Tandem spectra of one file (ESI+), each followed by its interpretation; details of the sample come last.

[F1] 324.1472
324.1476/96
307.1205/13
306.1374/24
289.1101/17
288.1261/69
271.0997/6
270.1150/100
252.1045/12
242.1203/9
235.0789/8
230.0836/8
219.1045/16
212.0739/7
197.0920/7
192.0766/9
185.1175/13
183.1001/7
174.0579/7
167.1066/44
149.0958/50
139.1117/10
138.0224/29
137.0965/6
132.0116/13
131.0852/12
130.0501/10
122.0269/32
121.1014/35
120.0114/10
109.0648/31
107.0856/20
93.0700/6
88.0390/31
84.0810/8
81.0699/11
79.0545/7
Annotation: The ion is C13H26NO6S+. Confidence 0.99. Retention 7.1 min.

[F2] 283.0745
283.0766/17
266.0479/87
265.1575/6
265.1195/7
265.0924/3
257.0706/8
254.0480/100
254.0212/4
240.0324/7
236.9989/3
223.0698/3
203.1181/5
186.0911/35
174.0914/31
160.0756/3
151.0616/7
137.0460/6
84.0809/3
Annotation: The ion is C12H15N2O4S+. Confidence 1.00. Retention 7.2 min.

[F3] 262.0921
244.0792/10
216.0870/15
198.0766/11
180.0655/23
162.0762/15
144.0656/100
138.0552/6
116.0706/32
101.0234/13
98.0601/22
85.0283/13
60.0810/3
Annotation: Peaks explained: 216.0870 C9H14NO5+, 180.0655 C9H10NO3+, 162.0762 C6H12NO4+, 144.0656 C6H10NO3+, 116.0706 C5H10NO2+, 98.0601 C5H8NO+. The ion is C10H16NO7+. Likely class: Carboxylic acids and derivatives. Confidence 1.00. Retention 7.2 min.

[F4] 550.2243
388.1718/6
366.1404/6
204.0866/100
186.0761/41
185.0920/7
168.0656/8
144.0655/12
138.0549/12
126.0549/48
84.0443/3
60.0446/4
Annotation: The ion is C22H36N3O13+. Confidence 1.00. Retention 7.0 min.
Ranked candidates: 30% (NAG)(NAM)-A, CC(=O)NC1C(OC2C(CO)OC(O)C(NC(C)=O)C2OC(C)C(=O)NC(C)C(=O)O)OC(CO)C(O)C1O as [M+H-H2O]+; 10% (NAG)(anNAM)-A, CC(=O)NC1C(OC2C3COC(O3)C(NC(C)=O)C2OC(C)C(=O)NC(C)C(=O)O)OC(CO)C(O)C1O as [M+H]+; 60% something else

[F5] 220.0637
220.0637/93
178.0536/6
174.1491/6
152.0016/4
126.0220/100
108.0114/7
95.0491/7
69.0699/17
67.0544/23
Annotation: Fragments: 126.0220 C2H8NO3S+, 69.0699 C5H9+, 67.0544 C5H7+. The ion is C8H14NO4S+. Confidence 0.98. Retention 7.0 min.

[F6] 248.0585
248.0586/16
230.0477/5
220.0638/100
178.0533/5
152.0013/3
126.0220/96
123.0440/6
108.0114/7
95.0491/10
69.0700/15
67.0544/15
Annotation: The ion is C9H14NO5S+. Confidence 0.99. Retention 7.0 min.

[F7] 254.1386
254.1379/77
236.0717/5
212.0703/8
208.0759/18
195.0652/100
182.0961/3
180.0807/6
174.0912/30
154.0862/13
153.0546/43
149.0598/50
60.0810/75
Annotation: Fragments: 195.0652 C10H11O4+, 149.0598 C9H9O2+, 60.0810 C3H10N+. The ion is C13H20NO4+. Confidence 0.99. Retention 7.2 min.

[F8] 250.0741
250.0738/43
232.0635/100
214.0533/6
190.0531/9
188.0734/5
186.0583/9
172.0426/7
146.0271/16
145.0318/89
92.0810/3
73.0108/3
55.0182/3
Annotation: Fragments: 232.0635 C9H14NO4S+, 145.0318 C6H9O2S+. Likely formula C9H15NO5S ([M+H]+, ion C9H16NO5S+). Likely class: Carboxylic acids and derivatives. Confidence 0.97. Retention 7.2 min.
Ranked candidates for C9H15NO5S [M+H]+: 12% C=CCSCC(NC(CO)C(=O)O)C(=O)O (in silico); 88% something else

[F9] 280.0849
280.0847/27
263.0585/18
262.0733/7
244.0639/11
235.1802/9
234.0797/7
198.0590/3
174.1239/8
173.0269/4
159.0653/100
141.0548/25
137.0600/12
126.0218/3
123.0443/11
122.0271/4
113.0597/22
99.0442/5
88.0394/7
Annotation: Likely formula C10H17NO6S ([M+H]+, ion C10H18NO6S+). Confidence 0.99. Retention 7.2 min.
Ranked candidates for C10H17NO6S [M+H]+: 12% NC(CSC(CCC(=O)O)CCC(=O)O)C(=O)O (in silico); 4% CC(SCC(N)C(=O)O)C(CCC(=O)O)C(=O)O (in silico); 84% something else

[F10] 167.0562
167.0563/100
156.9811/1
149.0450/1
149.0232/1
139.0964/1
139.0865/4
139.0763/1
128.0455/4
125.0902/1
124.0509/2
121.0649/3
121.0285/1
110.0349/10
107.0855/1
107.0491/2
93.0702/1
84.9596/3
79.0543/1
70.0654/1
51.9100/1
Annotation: Fragment formulas: 149.0450 C6H5N4O+, 128.0455 C4H6N3O2+, 124.0509 C5H6N3O+, 110.0349 C4H4N3O+. Likely formula C6H6N4O2 ([M+H]+, ion C6H7N4O2+). Confidence 0.95. Retention 7.2 min.
Ranked candidates for C6H6N4O2 [M+H]+: 29% 1-Methylxanthine, Cn1c(=O)[nH]c2nc[nH]c2c1=O; 71% something else

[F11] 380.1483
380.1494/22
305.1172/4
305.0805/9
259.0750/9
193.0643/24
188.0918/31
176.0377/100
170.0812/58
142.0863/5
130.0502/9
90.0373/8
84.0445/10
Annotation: Peaks explained: 188.0918 C8H14NO4+, 176.0377 C6H10NO3S+, 170.0812 C8H12NO3+. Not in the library, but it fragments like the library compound (CC(O)CNC(CCC(=O)NC(CS)C(=O)NCC(=O)O)C(=O)O) offset by +14.0157 = +CH2. 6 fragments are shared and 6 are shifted. Likely C14H25N3O7S, observed as [M+H]+. Likely change: one more CH2 (methylated form or homolog). The scaffold is a hypothesis. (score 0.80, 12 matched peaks). Retention 7.0 min.

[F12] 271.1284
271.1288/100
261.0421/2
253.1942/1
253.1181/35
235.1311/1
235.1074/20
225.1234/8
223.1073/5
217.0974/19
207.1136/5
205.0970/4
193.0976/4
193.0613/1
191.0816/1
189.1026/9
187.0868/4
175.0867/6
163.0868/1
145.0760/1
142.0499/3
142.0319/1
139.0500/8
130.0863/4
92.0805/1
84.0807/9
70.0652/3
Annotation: Likely formula C12H18N2O5 ([M+H]+, ion C12H19N2O5+). Confidence 0.95. Retention 7.0 min.
Ranked candidates for C12H18N2O5 [M+H]+: 27% OCC(O)C=Cc1cnc(CC(O)C(O)CO)cn1; 73% something else

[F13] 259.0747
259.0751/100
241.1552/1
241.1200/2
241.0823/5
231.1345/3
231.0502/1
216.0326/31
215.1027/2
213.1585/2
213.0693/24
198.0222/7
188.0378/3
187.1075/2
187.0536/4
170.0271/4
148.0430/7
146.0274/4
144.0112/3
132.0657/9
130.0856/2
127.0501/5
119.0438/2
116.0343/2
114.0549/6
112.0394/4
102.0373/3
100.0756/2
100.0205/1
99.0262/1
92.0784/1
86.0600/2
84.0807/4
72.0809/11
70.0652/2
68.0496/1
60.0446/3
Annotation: The ion is C10H15N2O4S+. Confidence 0.99. Retention 7.0 min.

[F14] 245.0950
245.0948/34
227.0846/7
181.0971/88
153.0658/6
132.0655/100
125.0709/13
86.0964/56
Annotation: Fragments: 181.0971 C9H13N2O2+, 132.0655 C5H10NO3+, 125.0709 C6H9N2O+, 86.0964 C5H12N+. Likely formula C10H16N2O3S ([M+H]+, ion C10H17N2O3S+). Confidence 0.97. Retention 7.1 min.
Ranked candidates for C10H16N2O3S [M+H]+: 50% Cyclo(L-Pro-OMet), C[S+]([O-])CCC1NC(=O)C2CCCN2C1=O; 50% something else

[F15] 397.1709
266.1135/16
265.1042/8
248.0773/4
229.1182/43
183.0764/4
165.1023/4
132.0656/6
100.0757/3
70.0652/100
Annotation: Likely formula C17H24N4O7 ([M+H]+, ion C17H25N4O7+). Confidence 0.97. Retention 7.3 min.
Ranked candidates for C17H24N4O7 [M+H]+: 17% O=C1CCC(C(=O)NCC(=O)N2CCCC2C(=O)N2CC(O)CC2C(=O)O)N1 (in silico); 83% something else

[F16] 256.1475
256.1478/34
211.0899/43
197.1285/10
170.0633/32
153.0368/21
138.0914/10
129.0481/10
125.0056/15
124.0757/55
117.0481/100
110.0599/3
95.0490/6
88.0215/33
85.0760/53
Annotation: Fragment formulas: 124.0757 C7H10NO+, 117.0481 C4H9N2S+. The ion is C12H22N3OS+. Confidence 0.91. Retention 7.2 min.

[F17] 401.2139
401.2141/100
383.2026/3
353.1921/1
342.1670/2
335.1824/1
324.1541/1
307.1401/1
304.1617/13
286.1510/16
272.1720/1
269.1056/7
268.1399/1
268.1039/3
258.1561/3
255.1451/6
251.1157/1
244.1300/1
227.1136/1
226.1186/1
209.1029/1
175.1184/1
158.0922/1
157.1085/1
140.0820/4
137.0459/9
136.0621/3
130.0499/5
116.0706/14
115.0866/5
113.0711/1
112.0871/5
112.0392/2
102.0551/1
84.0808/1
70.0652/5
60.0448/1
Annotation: Likely formula C16H28N6O6 ([M+H]+, ion C16H29N6O6+). Confidence 0.97. Retention 7.0 min.

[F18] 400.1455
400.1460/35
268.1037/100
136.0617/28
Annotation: Likely formula C15H21N5O8 ([M+H]+, ion C15H22N5O8+). Confidence 0.98. Retention 7.2 min.
Ranked candidates for C15H21N5O8 [M+H]+: 17% OCC1OC(Nc2ncnc3c2ncn3C2OC(CO)C(O)C2O)C(O)C1O; 4% Nc1ncnc2c1ncn2C1OC(COC2OC(CO)C(O)C2O)C(O)C1O; 79% something else

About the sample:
Sample origin: Homo sapiens
Run details: material: meconium; method: LC-MS/MS positive, data-dependent MS2 setting IE1
Dataset: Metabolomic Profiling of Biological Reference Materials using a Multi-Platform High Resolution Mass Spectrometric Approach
